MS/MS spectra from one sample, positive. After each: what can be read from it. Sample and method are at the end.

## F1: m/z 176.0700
62.9859 (12) 77.0386 (57)(C6H5+ (loss of C4H5NO2)) 101.0354 (16) 117.0560 (17) 128.0490 (100)(C9H6N+ (loss of CH4O2)) 130.0618 (80) 134.0594 (12)(C8H8NO+ (loss of C2H2O)) 140.0491 (25)(C10H6N+ (loss of 2 H2O)) 146.0552 (24) 158.0512 (34)
Annotation: Ion C10H10NO2+, likely [M+H]+ of C10H9NO2; structure open. RT 5.3 min.

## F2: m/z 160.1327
55.0547 (26)(C4H7+) 56.0518 (19) 56.9448 (70) 56.9727 (13) 57.0578 (23) 58.0719 (16) 69.0705 (100)(C5H9+ (loss of C3H9NO2)) 72.0833 (44) 86.0967 (90)(C5H12N+ (loss of C3H6O2)) 97.9663 (26)
Annotation: Composition C8H18NO2+; not identified further. Class: Carboxylic acids and derivatives. RT 5.3 min.

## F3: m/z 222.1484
77.0401 (56) 79.0554 (70)(C6H7+) 87.0473 (35) 91.0503 (33) 107.0486 (51)(C7H7O+) 117.0680 (35) 119.0809 (30) 135.0444 (72)(C8H7O2+ (loss of C5H13N)) 137.0607 (100)(C8H9O2+ (loss of C5H11N)) 148.0746 (38)
Annotation: Composition C13H20NO2+; not identified further. RT 5.4 min.

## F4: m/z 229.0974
115.0563 (6) 127.0540 (6)(C10H7+) 128.0541 (6) 154.0646 (27)(C11H8N+ (loss of C2H5NO2)) 155.0714 (6) 181.0755 (33)(C12H9N2+ (loss of CH4O2)) 182.0838 (100)(C12H10N2+•) 183.0900 (22) 211.0867 (39)(C13H11N2O+ (loss of H2O)) 229.0963 (13)(C13H13N2O2+ precursor)
Annotation: Ion C13H13N2O2+, likely [M+H]+ of C13H12N2O2; structure open. RT 5.5 min.
Structure candidates for C13H12N2O2 [M+H]+, most likely first: 1-(9H-pyrido[3,4-b]indol-1-yl)ethane-1,2-diol, OCC(O)c1nccc2c1[nH]c1ccccc12: 0.48 | [1-(hydroxymethyl)-9H-pyrido[3,4-b]indol-3-yl]methanol, OCc1cc2c([nH]c3ccccc32)c(CO)n1: 0.06 | [6-(hydroxymethyl)-1H-benzo[f]benzimidazol-7-yl]methanol, OCc1cc2cc3nc[nH]c3cc2cc1CO: 0.05 | not listed: 0.41

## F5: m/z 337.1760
91.0551 (6)(C7H7+) 115.0551 (15)(C9H7+) 132.0811 (5)(C9H10N+) 143.0496 (21)(C10H7O+) 160.0728 (7) 161.0588 (65)(C10H9O2+) 162.0531 (5) 176.0701 (20)(C10H10NO2+) 178.0856 (100)(C10H12NO2+) 337.1741 (26)(C17H25N2O5+ precursor)
Annotation: Ion C17H25N2O5+, likely [M+H]+ of C17H24N2O5; structure open. RT 5.5 min.
Structure candidates for C17H24N2O5 [M+H]+, most likely first: CCC(C)C(NC(=O)C1Cc2cc(O)c(O)cc2C(C)N1)C(=O)O (in silico): 0.07 | CC(C)CC(NC(=O)C1Cc2cc(O)c(O)cc2C(C)N1)C(=O)O (in silico): 0.03 | not listed: 0.90

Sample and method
Source given for the study: vinegar
Instrument: Agilent 5977B,  TripleTOF5600
Material: commercial vinegar
Study: Comprehensive Metabolomic Comparison of Five Cereal Vinegars Using Non-Targeted and Chemical Isotope Labeling LC-MS Analysis
